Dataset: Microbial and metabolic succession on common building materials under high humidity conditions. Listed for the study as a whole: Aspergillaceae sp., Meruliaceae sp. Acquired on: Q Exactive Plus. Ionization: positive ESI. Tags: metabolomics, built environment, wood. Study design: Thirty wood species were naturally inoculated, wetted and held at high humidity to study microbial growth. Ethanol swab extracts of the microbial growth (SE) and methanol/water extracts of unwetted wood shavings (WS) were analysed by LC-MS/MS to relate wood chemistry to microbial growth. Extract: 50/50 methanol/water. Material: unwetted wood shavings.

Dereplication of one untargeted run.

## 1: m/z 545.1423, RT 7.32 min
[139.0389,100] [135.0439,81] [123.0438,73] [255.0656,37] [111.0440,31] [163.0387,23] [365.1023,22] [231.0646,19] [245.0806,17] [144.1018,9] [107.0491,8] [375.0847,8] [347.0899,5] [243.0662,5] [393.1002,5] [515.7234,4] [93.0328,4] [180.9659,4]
Ion formula C30H25O10+; adduct and structure open. Class: Flavonoids.
Assigned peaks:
- m/z 93.0328 C6H5O+
- m/z 107.0491 C7H7O+
- m/z 111.0440 C6H7O2+
- m/z 123.0438 C7H7O2+
- m/z 135.0439 C8H7O2+
- m/z 139.0389 C7H7O3+
- m/z 163.0387 C9H7O3+
- m/z 231.0646 C13H11O4+
- m/z 245.0806 C14H13O4+
- m/z 255.0656 C15H11O4+
- m/z 347.0899 C21H15O5+ loss of C9H10O5
- m/z 365.1023 C21H17O6+ loss of C9H8O4
- m/z 375.0847 C22H15O6+ loss of C8H10O4

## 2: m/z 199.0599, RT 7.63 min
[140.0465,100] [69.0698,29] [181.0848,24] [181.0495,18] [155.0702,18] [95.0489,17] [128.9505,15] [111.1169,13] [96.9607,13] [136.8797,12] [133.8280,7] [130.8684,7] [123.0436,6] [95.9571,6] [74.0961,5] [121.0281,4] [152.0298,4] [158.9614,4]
C9H11O5+; most likely C9H10O5 as [M+H]+. No structure assigned.
Possible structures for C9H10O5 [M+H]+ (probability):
- Syringic acid, COc1cc(C(=O)O)cc(OC)c1O: 0.16
- 3-Hydroxy-4,5-dimethoxybenzoic acid, COc1cc(C(=O)O)cc(O)c1OC: 0.14
- not listed: 0.70
Assigned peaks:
- m/z 69.0698 C5H9+ loss of C4H2O5
- m/z 95.0489 C6H7O+ loss of C3H4O4
- m/z 121.0281 C7H5O2+ loss of C2H6O3
- m/z 123.0436 C7H7O2+ loss of C2H4O3
- m/z 140.0465 C7H8O3+•
- m/z 155.0702 C8H11O3+ loss of CO2
- m/z 181.0495 C9H9O4+ loss of H2O

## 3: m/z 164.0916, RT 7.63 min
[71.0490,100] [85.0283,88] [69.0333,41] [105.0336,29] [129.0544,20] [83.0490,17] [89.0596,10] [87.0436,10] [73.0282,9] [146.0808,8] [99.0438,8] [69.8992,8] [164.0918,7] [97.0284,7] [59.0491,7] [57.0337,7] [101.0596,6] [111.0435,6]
C6H14NO4+; most likely C6H10O4 as [M+NH4]+. No structure assigned.
Assigned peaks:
- m/z 57.0337 C3H5O+ loss of C3H9NO3
- m/z 59.0491 C3H7O+ loss of C3H7NO3
- m/z 69.0333 C4H5O+ loss of C2H9NO3
- m/z 71.0490 C4H7O+ loss of C2H7NO3
- m/z 73.0282 C3H5O2+ loss of C3H9NO2
- m/z 83.0490 C5H7O+ loss of CH7NO3
- m/z 85.0283 C4H5O2+ loss of C2H9NO2
- m/z 87.0436 C4H7O2+ loss of C2H7NO2
- m/z 89.0596 C4H9O2+ loss of C2H5NO2
- m/z 97.0284 C5H5O2+ loss of CH9NO2
- m/z 99.0438 C5H7O2+ loss of CH7NO2
- m/z 101.0596 C5H9O2+ loss of CH5NO2
- m/z 111.0435 C6H7O2+ loss of 2 H2O + NH3
- m/z 129.0544 C6H9O3+ loss of H2O + NH3
- m/z 164.0918 C6H14NO4+ precursor

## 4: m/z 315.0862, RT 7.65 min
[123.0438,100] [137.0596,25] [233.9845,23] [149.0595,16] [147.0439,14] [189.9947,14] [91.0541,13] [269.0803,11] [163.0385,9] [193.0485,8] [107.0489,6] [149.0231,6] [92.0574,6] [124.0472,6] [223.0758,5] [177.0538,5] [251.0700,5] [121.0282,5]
C17H15O6+; most likely C17H14O6 as [M+H]+. No structure assigned.
Assigned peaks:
- m/z 91.0541 C7H7+
- m/z 107.0489 C7H7O+
- m/z 121.0282 C7H5O2+ loss of C10H10O4
- m/z 123.0438 C7H7O2+ loss of C10H8O4
- m/z 137.0596 C8H9O2+ loss of C9H6O4
- m/z 147.0439 C9H7O2+ loss of C8H8O4
- m/z 149.0231 C8H5O3+ loss of C9H10O3
- m/z 149.0595 C9H9O2+ loss of C8H6O4
- m/z 163.0385 C9H7O3+ loss of C8H8O3
- m/z 177.0538 C10H9O3+ loss of C7H6O3
- m/z 193.0485 C10H9O4+ loss of C7H6O2
- m/z 223.0758 C15H11O2+ loss of C2H4O4
- m/z 251.0700 C16H11O3+ loss of CH2O2 + H2O
- m/z 269.0803 C16H13O4+ loss of CH2O2

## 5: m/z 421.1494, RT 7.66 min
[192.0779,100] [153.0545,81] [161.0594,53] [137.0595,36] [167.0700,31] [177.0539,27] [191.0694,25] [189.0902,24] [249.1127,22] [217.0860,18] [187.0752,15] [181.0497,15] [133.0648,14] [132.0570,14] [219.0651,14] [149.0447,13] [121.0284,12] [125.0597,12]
Ion formula C21H25O9+; adduct and structure open.
Assigned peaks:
- m/z 121.0284 C7H5O2+
- m/z 125.0597 C7H9O2+
- m/z 132.0570 C9H8O+•
- m/z 133.0648 C9H9O+
- m/z 137.0595 C8H9O2+
- m/z 149.0447 C5H9O5+
- m/z 153.0545 C8H9O3+
- m/z 161.0594 C10H9O2+
- m/z 167.0700 C9H11O3+
- m/z 177.0539 C10H9O3+
- m/z 181.0497 C9H9O4+
- m/z 187.0752 C12H11O2+
- m/z 189.0902 C12H13O2+
- m/z 191.0694 C11H11O3+
- m/z 192.0779 C11H12O3+•
- m/z 217.0860 C13H13O3+
- m/z 219.0651 C12H11O4+
- m/z 249.1127 C14H17O4+ loss of C7H8O5

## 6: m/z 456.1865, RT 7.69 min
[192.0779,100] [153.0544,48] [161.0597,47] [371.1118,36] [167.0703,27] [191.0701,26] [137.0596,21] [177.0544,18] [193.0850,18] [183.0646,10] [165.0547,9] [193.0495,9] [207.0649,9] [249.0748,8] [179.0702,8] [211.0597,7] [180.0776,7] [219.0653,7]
C21H30NO10+; most likely C21H26O10 as [M+NH4]+. No structure assigned.
Assigned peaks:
- m/z 137.0596 C8H9O2+
- m/z 153.0544 C8H9O3+
- m/z 161.0597 C10H9O2+
- m/z 165.0547 C9H9O3+
- m/z 167.0703 C9H11O3+
- m/z 177.0544 C10H9O3+
- m/z 179.0702 C10H11O3+
- m/z 183.0646 C9H11O4+
- m/z 191.0701 C11H11O3+
- m/z 192.0779 C11H12O3+•
- m/z 193.0495 C10H9O4+
- m/z 193.0850 C11H13O3+
- m/z 207.0649 C11H11O4+
- m/z 211.0597 C10H11O5+
- m/z 219.0653 C12H11O4+
- m/z 249.0748 C13H13O5+
- m/z 371.1118 C20H19O7+ loss of CH11NO3

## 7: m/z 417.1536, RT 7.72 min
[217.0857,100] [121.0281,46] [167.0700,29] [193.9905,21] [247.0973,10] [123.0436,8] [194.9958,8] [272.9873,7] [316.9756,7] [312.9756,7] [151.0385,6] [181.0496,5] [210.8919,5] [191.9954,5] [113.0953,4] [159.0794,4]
Not annotated.

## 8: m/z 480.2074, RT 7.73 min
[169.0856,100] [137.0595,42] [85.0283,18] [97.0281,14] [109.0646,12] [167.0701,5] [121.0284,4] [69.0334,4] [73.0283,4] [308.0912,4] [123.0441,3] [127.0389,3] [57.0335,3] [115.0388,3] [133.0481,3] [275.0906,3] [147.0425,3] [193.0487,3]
Level 3: related to the [M+NH4]+ ion of Primeverin, COC(=O)c1ccc(OC)cc1OC1OC(COC2OCC(O)C(O)C2O)C(O)C(O)C1O, with +H2 -O (-13.9793 Da). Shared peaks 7, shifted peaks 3. That gives C20H30O12 ([M+NH4]+). The formula is firmer than the structure.
Assigned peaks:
- m/z 73.0283 C3H5O2+
- m/z 85.0283 C4H5O2+
- m/z 97.0281 C5H5O2+
- m/z 109.0646 C7H9O+
- m/z 115.0388 C5H7O3+
- m/z 123.0441 C7H7O2+
- m/z 127.0389 C6H7O3+
- m/z 137.0595 C8H9O2+
- m/z 169.0856 C9H13O3+
- m/z 193.0487 C10H9O4+

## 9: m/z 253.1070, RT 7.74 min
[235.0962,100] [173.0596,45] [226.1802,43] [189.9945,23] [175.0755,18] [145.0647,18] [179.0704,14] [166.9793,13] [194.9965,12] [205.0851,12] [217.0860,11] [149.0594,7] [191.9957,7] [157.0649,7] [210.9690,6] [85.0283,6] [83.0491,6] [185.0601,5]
C13H17O5+; most likely C13H16O5 as [M+H]+. No structure assigned.
Assigned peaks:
- m/z 83.0491 C5H7O+ loss of C8H10O4
- m/z 85.0283 C4H5O2+ loss of C9H12O3
- m/z 145.0647 C10H9O+ loss of C3H8O4
- m/z 149.0594 C9H9O2+ loss of C4H8O3
- m/z 157.0649 C11H9O+ loss of C2H8O4
- m/z 173.0596 C11H9O2+ loss of C2H8O3
- m/z 175.0755 C11H11O2+ loss of C2H6O3
- m/z 179.0704 C10H11O3+ loss of C3H6O2
- m/z 185.0601 C12H9O2+ loss of CH8O3
- m/z 205.0851 C12H13O3+ loss of CH4O2
- m/z 217.0860 C13H13O3+ loss of 2 H2O
- m/z 235.0962 C13H15O4+ loss of H2O

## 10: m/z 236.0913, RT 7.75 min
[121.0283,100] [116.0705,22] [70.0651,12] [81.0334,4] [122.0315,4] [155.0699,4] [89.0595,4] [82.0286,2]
C12H14NO4+; most likely C12H13NO4 as [M+H]+. No structure assigned.
Assigned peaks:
- m/z 70.0651 C4H8N+ loss of C8H6O4
- m/z 81.0334 C5H5O+ loss of C7H9NO3
- m/z 116.0705 C5H10NO2+ loss of C7H4O2
- m/z 121.0283 C7H5O2+ loss of C5H9NO2
- m/z 155.0699 C8H11O3+ loss of C4H3NO

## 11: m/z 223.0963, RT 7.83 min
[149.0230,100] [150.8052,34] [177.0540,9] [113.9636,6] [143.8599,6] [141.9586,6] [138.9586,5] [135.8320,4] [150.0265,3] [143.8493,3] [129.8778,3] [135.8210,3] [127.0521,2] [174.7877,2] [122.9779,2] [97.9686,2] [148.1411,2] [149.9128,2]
Ion formula C12H15O4+; adduct and structure open. May be an in-source fragment.
Assigned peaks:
- m/z 149.0230 C8H5O3+ loss of C4H10O
- m/z 177.0540 C10H9O3+ loss of C2H6O

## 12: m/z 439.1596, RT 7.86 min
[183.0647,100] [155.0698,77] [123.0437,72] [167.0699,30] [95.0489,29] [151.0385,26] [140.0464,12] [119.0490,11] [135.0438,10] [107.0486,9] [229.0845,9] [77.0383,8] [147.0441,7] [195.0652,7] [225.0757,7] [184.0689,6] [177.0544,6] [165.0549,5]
C21H27O10+; most likely C21H26O10 as [M+H]+. No structure assigned.
Possible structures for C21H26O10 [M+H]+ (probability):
- COc1cc(C(O)C(CO)Oc2c(OC)cc(C(=O)CO)cc2OC)cc(OC)c1O (in silico): 0.19
- not listed: 0.81
Assigned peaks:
- m/z 77.0383 C6H5+
- m/z 95.0489 C6H7O+
- m/z 107.0486 C7H7O+
- m/z 119.0490 C8H7O+
- m/z 123.0437 C7H7O2+
- m/z 135.0438 C8H7O2+
- m/z 140.0464 C7H8O3+•
- m/z 147.0441 C9H7O2+
- m/z 151.0385 C8H7O3+
- m/z 155.0698 C8H11O3+
- m/z 165.0549 C9H9O3+
- m/z 167.0699 C9H11O3+
- m/z 177.0544 C10H9O3+
- m/z 183.0647 C9H11O4+
- m/z 195.0652 C10H11O4+
- m/z 225.0757 C11H13O5+

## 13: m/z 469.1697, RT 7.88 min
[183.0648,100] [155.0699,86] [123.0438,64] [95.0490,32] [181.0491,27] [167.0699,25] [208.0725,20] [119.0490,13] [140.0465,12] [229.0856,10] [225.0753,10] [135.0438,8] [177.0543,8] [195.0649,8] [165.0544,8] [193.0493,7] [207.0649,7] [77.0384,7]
Ion formula C22H29O11+; adduct and structure open.
Assigned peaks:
- m/z 77.0384 C6H5+
- m/z 95.0490 C6H7O+
- m/z 119.0490 C8H7O+
- m/z 123.0438 C7H7O2+
- m/z 135.0438 C8H7O2+
- m/z 140.0465 C7H8O3+•
- m/z 155.0699 C8H11O3+
- m/z 165.0544 C9H9O3+
- m/z 167.0699 C9H11O3+
- m/z 177.0543 C10H9O3+
- m/z 181.0491 C9H9O4+
- m/z 183.0648 C9H11O4+
- m/z 193.0493 C10H9O4+
- m/z 195.0649 C10H11O4+
- m/z 207.0649 C11H11O4+
- m/z 208.0725 C11H12O4+•
- m/z 225.0753 C11H13O5+
- m/z 229.0856 C14H13O3+

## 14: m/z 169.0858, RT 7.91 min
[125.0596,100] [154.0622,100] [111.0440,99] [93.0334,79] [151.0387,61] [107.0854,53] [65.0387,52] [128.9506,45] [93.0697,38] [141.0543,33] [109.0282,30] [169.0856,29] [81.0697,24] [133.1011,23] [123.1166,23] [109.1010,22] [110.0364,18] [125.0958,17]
C9H13O3+; most likely C9H12O3 as [M+H]+. No structure assigned.
Assigned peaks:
- m/z 65.0387 C5H5+ loss of C4H8O3
- m/z 81.0697 C6H9+ loss of C3H4O3
- m/z 93.0334 C6H5O+ loss of C3H8O2
- m/z 93.0697 C7H9+ loss of C2H4O3
- m/z 107.0854 C8H11+ loss of CH2O3
- m/z 109.0282 C6H5O2+ loss of C3H8O
- m/z 110.0364 C6H6O2+•
- m/z 111.0440 C6H7O2+ loss of C3H6O
- m/z 125.0596 C7H9O2+ loss of C2H4O
- m/z 125.0958 C8H13O+ loss of CO2
- m/z 141.0543 C7H9O3+ loss of C2H4
- m/z 154.0622 C8H10O3+•
- m/z 169.0856 C9H13O3+ precursor

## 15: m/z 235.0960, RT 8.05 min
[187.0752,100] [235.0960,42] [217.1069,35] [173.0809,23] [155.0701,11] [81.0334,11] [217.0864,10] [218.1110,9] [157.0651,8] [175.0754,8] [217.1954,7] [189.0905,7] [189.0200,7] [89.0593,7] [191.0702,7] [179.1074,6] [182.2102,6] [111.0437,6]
Ion formula C13H15O4+; adduct and structure open.
Assigned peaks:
- m/z 81.0334 C5H5O+ loss of C8H10O3
- m/z 89.0593 C4H9O2+ loss of C9H6O2
- m/z 111.0437 C6H7O2+ loss of C7H8O2
- m/z 155.0701 C8H11O3+ loss of C5H4O
- m/z 157.0651 C11H9O+ loss of C2H6O3
- m/z 175.0754 C11H11O2+ loss of C2H4O2
- m/z 179.1074 C11H15O2+ loss of C2O2
- m/z 187.0752 C12H11O2+ loss of CH4O2
- m/z 189.0905 C12H13O2+ loss of CH2O2
- m/z 191.0702 C11H11O3+ loss of C2H4O
- m/z 217.0864 C13H13O3+ loss of H2O
- m/z 235.0960 C13H15O4+ precursor

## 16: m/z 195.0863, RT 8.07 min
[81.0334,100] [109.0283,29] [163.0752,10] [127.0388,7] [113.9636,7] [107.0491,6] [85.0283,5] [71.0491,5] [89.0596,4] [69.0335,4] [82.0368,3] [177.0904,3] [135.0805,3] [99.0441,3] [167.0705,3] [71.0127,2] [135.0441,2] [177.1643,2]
C7H15O6+; most likely C7H14O6 as [M+H]+. No structure assigned. Class: Organooxygen compounds.
Possible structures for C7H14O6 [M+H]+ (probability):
- Quebrachitol, COC1C(O)C(O)C(O)C(O)C1O: 0.21
- not listed: 0.79
Assigned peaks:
- m/z 71.0491 C4H7O+ loss of C3H8O5
- m/z 81.0334 C5H5O+ loss of C2H10O5
- m/z 85.0283 C4H5O2+ loss of C3H10O4
- m/z 89.0596 C4H9O2+ loss of C3H6O4
- m/z 109.0283 C6H5O2+ loss of CH10O4
- m/z 127.0388 C6H7O3+ loss of CH8O3

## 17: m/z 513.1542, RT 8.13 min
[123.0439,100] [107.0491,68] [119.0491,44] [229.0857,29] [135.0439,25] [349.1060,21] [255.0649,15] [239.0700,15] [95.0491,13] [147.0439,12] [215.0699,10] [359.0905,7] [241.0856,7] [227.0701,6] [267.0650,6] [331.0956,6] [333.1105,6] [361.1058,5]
C30H25O8+; most likely C30H24O8 as [M+H]+. No structure assigned.
Assigned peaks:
- m/z 95.0491 C6H7O+
- m/z 107.0491 C7H7O+
- m/z 119.0491 C8H7O+
- m/z 123.0439 C7H7O2+
- m/z 135.0439 C8H7O2+
- m/z 147.0439 C9H7O2+
- m/z 215.0699 C13H11O3+
- m/z 227.0701 C14H11O3+
- m/z 229.0857 C14H13O3+
- m/z 239.0700 C15H11O3+
- m/z 241.0856 C15H13O3+
- m/z 255.0649 C15H11O4+
- m/z 267.0650 C16H11O4+
- m/z 331.0956 C21H15O4+ loss of C9H10O4
- m/z 333.1105 C21H17O4+ loss of C9H8O4
- m/z 349.1060 C21H17O5+ loss of C9H8O3
- m/z 359.0905 C22H15O5+ loss of C8H10O3
- m/z 361.1058 C22H17O5+ loss of C8H8O3

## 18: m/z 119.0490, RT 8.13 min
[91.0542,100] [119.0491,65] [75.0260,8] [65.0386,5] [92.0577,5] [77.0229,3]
Ion formula C8H7O+; adduct and structure open.
Possible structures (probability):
- Phenylacetic acid, O=C(O)Cc1ccccc1 as [M+H-H2O]+: 0.30
- Benzofuran, c1ccc2occc2c1 as [M+H]+: 0.09
- not listed: 0.61
Assigned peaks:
- m/z 65.0386 C5H5+ loss of C3H2O
- m/z 91.0542 C7H7+ loss of CO
- m/z 119.0491 C8H7O+ precursor

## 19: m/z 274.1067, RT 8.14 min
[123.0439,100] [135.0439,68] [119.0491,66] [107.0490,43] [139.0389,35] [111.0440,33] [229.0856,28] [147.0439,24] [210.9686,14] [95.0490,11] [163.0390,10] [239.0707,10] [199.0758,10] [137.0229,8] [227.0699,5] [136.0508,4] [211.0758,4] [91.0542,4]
Ion formula probably C15H16NO4+.
Assigned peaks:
- m/z 95.0490 C6H7O+ loss of C9H9NO3
- m/z 107.0490 C7H7O+ loss of C8H9NO3
- m/z 111.0440 C6H7O2+ loss of C9H9NO2
- m/z 119.0491 C8H7O+ loss of C7H9NO3
- m/z 123.0439 C7H7O2+ loss of C8H9NO2
- m/z 135.0439 C8H7O2+ loss of C7H9NO2
- m/z 137.0229 C7H5O3+ loss of C8H11NO
- m/z 139.0389 C7H7O3+ loss of C8H9NO
- m/z 147.0439 C9H7O2+ loss of C6H9NO2
- m/z 163.0390 C9H7O3+ loss of C6H9NO
- m/z 199.0758 C13H11O2+ loss of C2H5NO2
- m/z 227.0699 C14H11O3+ loss of CH5NO
- m/z 229.0856 C14H13O3+ loss of CH3NO
- m/z 239.0707 C15H11O3+ loss of H2O + NH3

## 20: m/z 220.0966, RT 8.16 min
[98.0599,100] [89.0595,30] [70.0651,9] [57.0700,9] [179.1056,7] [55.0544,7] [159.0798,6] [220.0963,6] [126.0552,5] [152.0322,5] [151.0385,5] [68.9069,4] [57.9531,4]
Ion formula C12H14NO3+; adduct and structure open.
Assigned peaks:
- m/z 55.0544 C4H7+ loss of C8H7NO3
- m/z 57.0700 C4H9+ loss of C8H5NO3
- m/z 70.0651 C4H8N+ loss of C8H6O3
- m/z 98.0599 C5H8NO+ loss of C7H6O2
- m/z 126.0552 C6H8NO2+ loss of C6H6O
- m/z 151.0385 C8H7O3+ loss of C4H7N
- m/z 159.0798 C11H11O+ loss of CH3NO2
- m/z 220.0963 C12H14NO3+ precursor
